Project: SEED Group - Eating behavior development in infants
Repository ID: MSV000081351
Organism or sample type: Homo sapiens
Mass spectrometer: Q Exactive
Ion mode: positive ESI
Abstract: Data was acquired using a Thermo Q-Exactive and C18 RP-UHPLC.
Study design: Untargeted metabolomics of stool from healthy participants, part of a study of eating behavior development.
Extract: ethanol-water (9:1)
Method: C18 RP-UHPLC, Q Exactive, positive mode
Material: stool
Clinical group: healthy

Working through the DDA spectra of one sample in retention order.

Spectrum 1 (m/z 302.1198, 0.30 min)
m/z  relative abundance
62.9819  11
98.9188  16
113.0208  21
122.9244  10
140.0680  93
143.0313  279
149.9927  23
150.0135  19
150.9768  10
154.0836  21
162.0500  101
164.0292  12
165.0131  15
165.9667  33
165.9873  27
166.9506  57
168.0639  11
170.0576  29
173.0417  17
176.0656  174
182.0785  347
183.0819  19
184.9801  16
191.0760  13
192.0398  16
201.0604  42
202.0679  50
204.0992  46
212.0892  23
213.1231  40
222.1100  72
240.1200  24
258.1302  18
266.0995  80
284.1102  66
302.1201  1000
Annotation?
Likely formula C11H21NO7 ([M+Na]+, ion C11H21NNaO7+). Estimated probability 0.94.
Candidates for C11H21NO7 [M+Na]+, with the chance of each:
  CC(C)C(NC(C=O)C(O)C(O)C(O)CO)C(=O)O: 12%
  N-(1-deoxy-fructopyranos-1-yl)-valine betaine, CC(C)C(NCC1(O)OCC(O)C(O)C1O)C(=O)O: 5%
  none of these: 83%
Peak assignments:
  302.1201 = C11H21NNaO7+ (precursor)
  284.1102 = C11H19NNaO6+
  258.1302 = C10H21NNaO5+
  240.1200 = C10H19NNaO4+
  222.1100 = C10H17NNaO3+
  212.0892 = C8H15NNaO4+
  202.0679 = C6H13NNaO5+
  182.0785 = C7H13NNaO3+
  173.0417 = C5H10NaO5+
  154.0836 = C6H13NNaO2+
  143.0313 = C4H8NaO4+
  140.0680 = C5H11NNaO2+
  113.0208 = C3H6NaO3+

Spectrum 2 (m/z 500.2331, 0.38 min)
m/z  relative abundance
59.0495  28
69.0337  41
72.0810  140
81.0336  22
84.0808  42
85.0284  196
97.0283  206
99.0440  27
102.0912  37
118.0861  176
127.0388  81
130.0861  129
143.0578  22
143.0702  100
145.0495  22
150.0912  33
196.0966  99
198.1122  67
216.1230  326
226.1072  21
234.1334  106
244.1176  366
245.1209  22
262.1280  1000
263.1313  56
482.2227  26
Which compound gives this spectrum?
Ion formula C20H38NO13+; adduct and structure open. Estimated probability 0.97.
Peak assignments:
  262.1280 = C11H20NO6+
  244.1176 = C11H18NO5+
  234.1334 = C10H20NO5+
  216.1230 = C10H18NO4+
  198.1122 = C10H16NO3+
  196.0966 = C10H14NO3+
  143.0702 = C7H11O3+
  130.0861 = C6H12NO2+
  127.0388 = C6H7O3+
  118.0861 = C5H12NO2+
  97.0283 = C5H5O2+
  85.0284 = C4H5O2+
  84.0808 = C5H10N+
  72.0810 = C4H10N+
  69.0337 = C4H5O+

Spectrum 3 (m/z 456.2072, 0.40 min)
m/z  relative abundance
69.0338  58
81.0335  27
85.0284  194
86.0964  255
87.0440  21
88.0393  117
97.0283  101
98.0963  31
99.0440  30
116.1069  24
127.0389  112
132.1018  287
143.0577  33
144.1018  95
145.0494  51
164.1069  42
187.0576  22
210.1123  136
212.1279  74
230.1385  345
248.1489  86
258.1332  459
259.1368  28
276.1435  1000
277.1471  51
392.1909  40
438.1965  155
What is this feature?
Ion formula C18H34NO12+; adduct and structure open. Estimated probability 1.00.
Peak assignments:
  438.1965 = C18H32NO11+
  392.1909 = C17H30NO9+
  276.1435 = C12H22NO6+
  258.1332 = C12H20NO5+
  248.1489 = C11H22NO5+
  230.1385 = C11H20NO4+
  212.1279 = C11H18NO3+
  210.1123 = C11H16NO3+
  164.1069 = C10H14NO+
  145.0494 = C6H9O4+
  144.1018 = C7H14NO2+
  132.1018 = C6H14NO2+
  127.0389 = C6H7O3+
  97.0283 = C5H5O2+
  88.0393 = C3H6NO2+
  86.0964 = C5H12N+
  85.0284 = C4H5O2+
  69.0338 = C4H5O+

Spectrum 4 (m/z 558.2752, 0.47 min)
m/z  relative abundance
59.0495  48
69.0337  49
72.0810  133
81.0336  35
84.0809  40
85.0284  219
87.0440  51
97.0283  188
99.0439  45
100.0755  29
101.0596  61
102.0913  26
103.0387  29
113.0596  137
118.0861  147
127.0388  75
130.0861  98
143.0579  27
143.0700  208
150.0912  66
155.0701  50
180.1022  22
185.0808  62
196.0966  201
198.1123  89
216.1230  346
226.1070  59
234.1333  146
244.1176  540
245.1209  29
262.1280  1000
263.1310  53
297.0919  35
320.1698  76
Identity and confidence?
Ion formula C23H44NO14+; adduct and structure open. Estimated probability 0.92.
Peak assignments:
  320.1698 = C14H26NO7+
  262.1280 = C11H20NO6+
  244.1176 = C11H18NO5+
  234.1333 = C10H20NO5+
  226.1070 = C11H16NO4+
  216.1230 = C10H18NO4+
  198.1123 = C10H16NO3+
  196.0966 = C10H14NO3+
  185.0808 = C9H13O4+
  155.0701 = C8H11O3+
  150.0912 = C9H12NO+
  143.0700 = C7H11O3+
  130.0861 = C6H12NO2+
  127.0388 = C6H7O3+
  118.0861 = C5H12NO2+
  113.0596 = C6H9O2+
  101.0596 = C5H9O2+
  99.0439 = C5H7O2+
  97.0283 = C5H5O2+
  87.0440 = C4H7O2+
  85.0284 = C4H5O2+
  72.0810 = C4H10N+
  69.0337 = C4H5O+
  59.0495 = C3H7O+

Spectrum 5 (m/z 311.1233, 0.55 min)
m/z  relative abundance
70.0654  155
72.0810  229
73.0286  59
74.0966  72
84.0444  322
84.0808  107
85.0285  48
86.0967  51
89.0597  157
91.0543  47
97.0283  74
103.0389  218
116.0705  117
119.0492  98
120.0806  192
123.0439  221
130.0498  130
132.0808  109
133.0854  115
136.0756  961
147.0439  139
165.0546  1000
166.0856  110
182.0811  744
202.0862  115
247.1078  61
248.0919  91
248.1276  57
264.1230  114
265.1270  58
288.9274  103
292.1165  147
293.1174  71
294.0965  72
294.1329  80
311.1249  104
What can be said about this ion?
Level 3: C14H18N2O6 | [M+H]+ | Glutamyltyrosine or isomer | NC(CCC(O)=NC(Cc1ccc(O)cc1)C(=O)O)C(=O)O The isomer alpha-Glutamyl-Tyrosine (NC(CCC(=O)O)C(=O)NC(Cc1ccc(O)cc1)C(=O)O) fits about as well.
Peak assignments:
  311.1249 = C14H19N2O6+ (precursor)
  294.0965 = C14H16NO6+
  248.0919 = C13H14NO4+
  202.0862 = C12H12NO2+
  182.0811 = C9H12NO3+
  165.0546 = C9H9O3+
  147.0439 = C9H7O2+
  136.0756 = C8H10NO+
  130.0498 = C5H8NO3+
  123.0439 = C7H7O2+
  119.0492 = C8H7O+
  84.0444 = C4H6NO+

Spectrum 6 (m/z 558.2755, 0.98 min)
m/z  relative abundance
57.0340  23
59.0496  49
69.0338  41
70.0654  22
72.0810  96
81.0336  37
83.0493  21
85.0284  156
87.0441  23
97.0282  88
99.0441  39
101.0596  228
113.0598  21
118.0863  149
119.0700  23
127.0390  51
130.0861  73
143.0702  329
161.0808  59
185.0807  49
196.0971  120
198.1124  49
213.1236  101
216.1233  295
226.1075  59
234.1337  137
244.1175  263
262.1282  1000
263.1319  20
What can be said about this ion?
Ion formula C23H44NO14+; adduct and structure open. Estimated probability 0.92.
Peak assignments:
  262.1282 = C11H20NO6+
  244.1175 = C11H18NO5+
  234.1337 = C10H20NO5+
  226.1075 = C11H16NO4+
  216.1233 = C10H18NO4+
  198.1124 = C10H16NO3+
  196.0971 = C10H14NO3+
  185.0807 = C9H13O4+
  161.0808 = C7H13O4+
  143.0702 = C7H11O3+
  130.0861 = C6H12NO2+
  127.0390 = C6H7O3+
  118.0863 = C5H12NO2+
  101.0596 = C5H9O2+
  97.0282 = C5H5O2+
  85.0284 = C4H5O2+
  72.0810 = C4H10N+
  69.0338 = C4H5O+
  59.0496 = C3H7O+

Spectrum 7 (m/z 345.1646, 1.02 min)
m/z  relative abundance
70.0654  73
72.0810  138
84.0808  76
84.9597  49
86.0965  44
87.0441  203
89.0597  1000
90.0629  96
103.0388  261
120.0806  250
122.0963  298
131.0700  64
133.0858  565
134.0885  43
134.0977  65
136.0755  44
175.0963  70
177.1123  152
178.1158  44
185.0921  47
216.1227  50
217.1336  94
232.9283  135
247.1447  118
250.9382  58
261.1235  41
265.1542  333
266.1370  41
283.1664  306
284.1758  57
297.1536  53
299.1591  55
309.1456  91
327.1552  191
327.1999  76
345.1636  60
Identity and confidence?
Ion formula probably C15H25N2O7+. Estimated probability 0.61.
Peak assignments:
  345.1636 = C15H25N2O7+ (precursor)
  327.1552 = C15H23N2O6+
  299.1591 = C14H23N2O5+
  265.1542 = C14H21N2O3+
  261.1235 = C14H17N2O3+
  247.1447 = C14H19N2O2+
  217.1336 = C13H17N2O+
  216.1227 = C10H18NO4+
  185.0921 = C8H13N2O3+
  177.1123 = C8H17O4+
  175.0963 = C8H15O4+
  136.0755 = C8H10NO+
  131.0700 = C6H11O3+
  122.0963 = C8H12N+
  120.0806 = C8H10N+
  103.0388 = C4H7O3+
  89.0597 = C4H9O2+
  87.0441 = C4H7O2+
  86.0965 = C5H12N+
  84.0808 = C5H10N+
  72.0810 = C4H10N+
  70.0654 = C4H8N+

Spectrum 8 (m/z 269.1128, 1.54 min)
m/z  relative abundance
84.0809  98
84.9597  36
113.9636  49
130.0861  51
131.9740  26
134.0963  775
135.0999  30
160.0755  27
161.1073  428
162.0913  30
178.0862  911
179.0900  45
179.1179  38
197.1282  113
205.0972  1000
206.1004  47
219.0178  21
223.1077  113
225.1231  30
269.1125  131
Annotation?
Likely formula C12H16N2O5 ([M+H]+, ion C12H17N2O5+). Class: Carboxylic acids and derivatives. Estimated probability 0.99.
Candidates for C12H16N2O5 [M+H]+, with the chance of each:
  NC(CCCCn1c(C=O)ccc1C(=O)O)C(=O)O (in silico): 18%
  none of these: 82%
Peak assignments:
  269.1125 = C12H17N2O5+ (precursor)
  223.1077 = C11H15N2O3+
  205.0972 = C11H13N2O2+
  197.1282 = C10H17N2O2+
  178.0862 = C10H12NO2+
  161.1073 = C10H13N2+
  134.0963 = C9H12N+
  130.0861 = C6H12NO2+
  84.0809 = C5H10N+

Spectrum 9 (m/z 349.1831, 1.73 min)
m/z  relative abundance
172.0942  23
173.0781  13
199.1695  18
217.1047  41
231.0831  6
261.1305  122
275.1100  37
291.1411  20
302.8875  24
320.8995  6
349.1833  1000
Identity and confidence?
Likely formula C14H30O8 ([M+Na]+, ion C14H30NaO8+). Estimated probability 0.97.
Candidates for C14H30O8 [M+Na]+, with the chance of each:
  heptaethylene glycol, OCCOCCOCCOCCOCCOCCOCCO: 30%
  COCCOCOCCOCCOCCOCOCCOC: 21%
  COCC(O)COCCOCCOCCOCC(O)COC (in silico): 3%
  none of these: 46%
Peak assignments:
  349.1833 = C14H30NaO8+ (precursor)
  291.1411 = C11H24NaO7+
  275.1100 = C10H20NaO7+
  261.1305 = C10H22NaO6+
  231.0831 = C8H16NaO6+
  217.1047 = C8H18NaO5+
  199.1695 = C12H23O2+
  173.0781 = C6H14NaO4+

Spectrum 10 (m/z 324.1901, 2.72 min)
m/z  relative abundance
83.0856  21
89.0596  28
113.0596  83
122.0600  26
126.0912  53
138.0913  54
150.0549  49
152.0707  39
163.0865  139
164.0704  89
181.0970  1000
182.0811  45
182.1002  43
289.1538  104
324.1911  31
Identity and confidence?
Ion formula C16H26N3O4+; adduct and structure open. Estimated probability 1.00.
Peak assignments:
  324.1911 = C16H26N3O4+ (precursor)
  289.1538 = C16H21N2O3+
  182.0811 = C9H12NO3+
  181.0970 = C9H13N2O2+
  164.0704 = C9H10NO2+
  163.0865 = C9H11N2O+
  150.0549 = C8H8NO2+
  138.0913 = C8H12NO+
  126.0912 = C7H12NO+
  113.0596 = C6H9O2+

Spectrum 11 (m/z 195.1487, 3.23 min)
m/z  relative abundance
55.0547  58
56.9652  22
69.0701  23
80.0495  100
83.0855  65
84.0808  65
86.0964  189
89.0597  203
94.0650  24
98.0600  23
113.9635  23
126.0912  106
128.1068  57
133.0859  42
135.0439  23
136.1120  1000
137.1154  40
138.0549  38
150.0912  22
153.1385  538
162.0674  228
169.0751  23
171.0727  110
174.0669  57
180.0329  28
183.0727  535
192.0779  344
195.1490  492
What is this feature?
Ion formula C11H19N2O+; adduct and structure open. Estimated probability 0.99.
Peak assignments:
  195.1490 = C11H19N2O+ (precursor)
  153.1385 = C9H17N2+
  136.1120 = C9H14N+
  128.1068 = C7H14NO+
  126.0912 = C7H12NO+
  86.0964 = C5H12N+
  84.0808 = C5H10N+
  83.0855 = C6H11+
  80.0495 = C5H6N+
  55.0547 = C4H7+

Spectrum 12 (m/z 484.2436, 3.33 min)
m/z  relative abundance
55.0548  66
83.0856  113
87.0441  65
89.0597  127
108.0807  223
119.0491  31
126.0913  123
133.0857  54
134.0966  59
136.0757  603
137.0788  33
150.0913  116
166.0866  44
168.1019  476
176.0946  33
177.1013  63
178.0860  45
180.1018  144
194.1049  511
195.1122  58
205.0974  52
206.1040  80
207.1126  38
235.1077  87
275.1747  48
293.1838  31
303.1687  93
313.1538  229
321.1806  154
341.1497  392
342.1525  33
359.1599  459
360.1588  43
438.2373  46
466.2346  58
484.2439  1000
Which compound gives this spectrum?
Ion formula C26H34N3O6+; adduct and structure open. Estimated probability 0.92.
Peak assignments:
  484.2439 = C26H34N3O6+ (precursor)
  466.2346 = C26H32N3O5+
  438.2373 = C25H32N3O4+
  360.1588 = C23H22NO3+
  359.1599 = C19H23N2O5+
  341.1497 = C19H21N2O4+
  321.1806 = C17H25N2O4+
  313.1538 = C18H21N2O3+
  275.1747 = C16H23N2O2+
  235.1077 = C12H15N2O3+
  207.1126 = C11H15N2O2+
  206.1040 = C11H14N2O2+•
  205.0974 = C11H13N2O2+
  195.1122 = C10H15N2O2+
  194.1049 = C10H14N2O2+•
  180.1018 = C10H14NO2+
  178.0860 = C10H12NO2+
  177.1013 = C10H13N2O+
  168.1019 = C9H14NO2+
  166.0866 = C9H12NO2+
  150.0913 = C9H12NO+
  136.0757 = C8H10NO+
  134.0966 = C9H12N+
  126.0913 = C7H12NO+
  119.0491 = C8H7O+
  108.0807 = C7H10N+
  87.0441 = C4H7O2+
  83.0856 = C6H11+
  55.0548 = C4H7+

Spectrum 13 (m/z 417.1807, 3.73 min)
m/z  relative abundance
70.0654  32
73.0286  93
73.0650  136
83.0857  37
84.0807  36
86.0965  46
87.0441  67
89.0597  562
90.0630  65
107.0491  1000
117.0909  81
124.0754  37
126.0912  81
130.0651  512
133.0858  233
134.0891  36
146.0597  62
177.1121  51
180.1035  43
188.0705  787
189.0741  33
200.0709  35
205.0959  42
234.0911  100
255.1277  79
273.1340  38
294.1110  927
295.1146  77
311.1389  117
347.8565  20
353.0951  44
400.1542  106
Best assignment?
Likely formula C25H24N2O4 ([M+H]+, ion C25H25N2O4+). Estimated probability 0.94.
Peak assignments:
  400.1542 = C25H22NO4+
  311.1389 = C18H19N2O3+
  234.0911 = C16H12NO+
  188.0705 = C11H10NO2+
  146.0597 = C9H8NO+
  130.0651 = C9H8N+
  126.0912 = C7H12NO+
  117.0909 = C6H13O2+
  107.0491 = C7H7O+
  87.0441 = C4H7O2+
  86.0965 = C5H12N+
  73.0650 = C4H9O+
  73.0286 = C3H5O2+

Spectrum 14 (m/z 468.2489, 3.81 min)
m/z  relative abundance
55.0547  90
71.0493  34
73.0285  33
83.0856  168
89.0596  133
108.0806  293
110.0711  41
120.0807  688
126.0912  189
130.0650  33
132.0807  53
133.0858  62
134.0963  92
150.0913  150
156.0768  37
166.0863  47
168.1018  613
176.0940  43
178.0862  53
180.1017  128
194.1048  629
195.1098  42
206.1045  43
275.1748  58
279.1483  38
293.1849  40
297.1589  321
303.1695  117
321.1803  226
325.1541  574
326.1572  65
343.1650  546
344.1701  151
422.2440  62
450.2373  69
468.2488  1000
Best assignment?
Ion formula probably C26H34N3O5+. Estimated probability 0.77.
Peak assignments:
  468.2488 = C26H34N3O5+ (precursor)
  450.2373 = C26H32N3O4+
  422.2440 = C25H32N3O3+
  343.1650 = C19H23N2O4+
  325.1541 = C19H21N2O3+
  321.1803 = C17H25N2O4+
  303.1695 = C17H23N2O3+
  297.1589 = C18H21N2O2+
  293.1849 = C16H25N2O3+
  279.1483 = C18H19N2O+
  275.1748 = C16H23N2O2+
  194.1048 = C10H14N2O2+•
  180.1017 = C10H14NO2+
  178.0862 = C10H12NO2+
  168.1018 = C9H14NO2+
  166.0863 = C9H12NO2+
  156.0768 = C6H10N3O2+
  150.0913 = C9H12NO+
  134.0963 = C9H12N+
  132.0807 = C9H10N+
  130.0650 = C9H8N+
  126.0912 = C7H12NO+
  120.0807 = C8H10N+
  110.0711 = C5H8N3+
  108.0806 = C7H10N+
  83.0856 = C6H11+
  73.0285 = C3H5O2+
  71.0493 = C4H7O+
  55.0547 = C4H7+

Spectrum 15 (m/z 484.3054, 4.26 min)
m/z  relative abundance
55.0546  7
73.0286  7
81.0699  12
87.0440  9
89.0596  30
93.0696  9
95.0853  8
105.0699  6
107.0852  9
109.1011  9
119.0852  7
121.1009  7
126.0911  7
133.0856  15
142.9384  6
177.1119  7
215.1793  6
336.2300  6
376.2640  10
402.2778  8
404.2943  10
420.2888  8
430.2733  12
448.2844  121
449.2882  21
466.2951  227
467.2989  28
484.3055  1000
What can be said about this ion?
Ion formula C29H42NO5+; adduct and structure open. Estimated probability 0.97.
Peak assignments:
  484.3055 = C29H42NO5+ (precursor)
  466.2951 = C29H40NO4+
  448.2844 = C29H38NO3+
  430.2733 = C29H36NO2+
  404.2943 = C28H38NO+
  376.2640 = C26H34NO+
  107.0852 = C8H11+
  81.0699 = C6H9+

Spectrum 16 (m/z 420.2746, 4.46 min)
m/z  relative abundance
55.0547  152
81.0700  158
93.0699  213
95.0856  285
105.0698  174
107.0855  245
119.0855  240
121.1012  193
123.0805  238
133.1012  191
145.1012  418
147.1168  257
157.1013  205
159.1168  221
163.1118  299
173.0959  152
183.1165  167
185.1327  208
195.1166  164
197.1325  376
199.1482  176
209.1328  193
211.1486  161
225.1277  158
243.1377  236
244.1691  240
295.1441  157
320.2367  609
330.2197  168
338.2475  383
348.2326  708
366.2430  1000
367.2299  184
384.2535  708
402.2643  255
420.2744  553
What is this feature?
Ion formula C24H38NO5+; adduct and structure open. Estimated probability 0.99.
Peak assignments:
  420.2744 = C24H38NO5+ (precursor)
  402.2643 = C24H36NO4+
  384.2535 = C24H34NO3+
  366.2430 = C24H32NO2+
  348.2326 = C24H30NO+
  338.2475 = C23H32NO+
  330.2197 = C21H30O3+•
  320.2367 = C23H30N+
  244.1691 = C16H22NO+
  243.1377 = C16H19O2+
  225.1277 = C16H17O+
  211.1486 = C16H19+
  209.1328 = C16H17+
  199.1482 = C15H19+
  197.1325 = C15H17+
  195.1166 = C15H15+
  185.1327 = C14H17+
  183.1165 = C14H15+
  173.0959 = C12H13O+
  163.1118 = C11H15O+
  159.1168 = C12H15+
  157.1013 = C12H13+
  147.1168 = C11H15+
  145.1012 = C11H13+
  123.0805 = C8H11O+
  121.1012 = C9H13+
  119.0855 = C9H11+
  107.0855 = C8H11+
  105.0698 = C8H9+
  95.0856 = C7H11+
  93.0699 = C7H9+
  81.0700 = C6H9+
  55.0547 = C4H7+

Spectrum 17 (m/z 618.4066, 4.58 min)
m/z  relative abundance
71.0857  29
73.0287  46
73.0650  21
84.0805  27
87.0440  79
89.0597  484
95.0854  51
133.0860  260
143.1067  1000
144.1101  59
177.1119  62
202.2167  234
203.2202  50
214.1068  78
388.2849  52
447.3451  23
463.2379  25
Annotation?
Ion formula C28H60NO13+; adduct and structure open. Estimated probability 1.00.
Peak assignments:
  214.1068 = C10H16NO4+
  202.2167 = C12H28NO+
  177.1119 = C8H17O4+
  143.1067 = C8H15O2+
  95.0854 = C7H11+
  89.0597 = C4H9O2+
  87.0440 = C4H7O2+
  73.0287 = C3H5O2+

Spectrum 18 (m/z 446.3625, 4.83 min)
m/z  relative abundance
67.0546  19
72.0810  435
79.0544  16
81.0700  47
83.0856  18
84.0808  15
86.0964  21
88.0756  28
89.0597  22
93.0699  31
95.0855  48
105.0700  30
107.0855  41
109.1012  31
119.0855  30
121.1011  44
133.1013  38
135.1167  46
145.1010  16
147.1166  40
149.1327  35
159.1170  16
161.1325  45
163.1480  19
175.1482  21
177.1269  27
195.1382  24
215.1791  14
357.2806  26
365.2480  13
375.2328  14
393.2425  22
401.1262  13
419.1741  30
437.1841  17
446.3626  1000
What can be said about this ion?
Ion formula C28H48NO3+; adduct and structure open. Class: Steroids and steroid derivatives. Estimated probability 0.94.
Peak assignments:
  446.3626 = C28H48NO3+ (precursor)
  195.1382 = C12H19O2+
  177.1269 = C12H17O+
  175.1482 = C13H19+
  163.1480 = C12H19+
  161.1325 = C12H17+
  149.1327 = C11H17+
  147.1166 = C11H15+
  135.1167 = C10H15+
  121.1011 = C9H13+
  119.0855 = C9H11+
  109.1012 = C8H13+
  107.0855 = C8H11+
  105.0700 = C8H9+
  95.0855 = C7H11+
  93.0699 = C7H9+
  88.0756 = C4H10NO+
  86.0964 = C5H12N+
  83.0856 = C6H11+
  81.0700 = C6H9+
  72.0810 = C4H10N+
  67.0546 = C5H7+
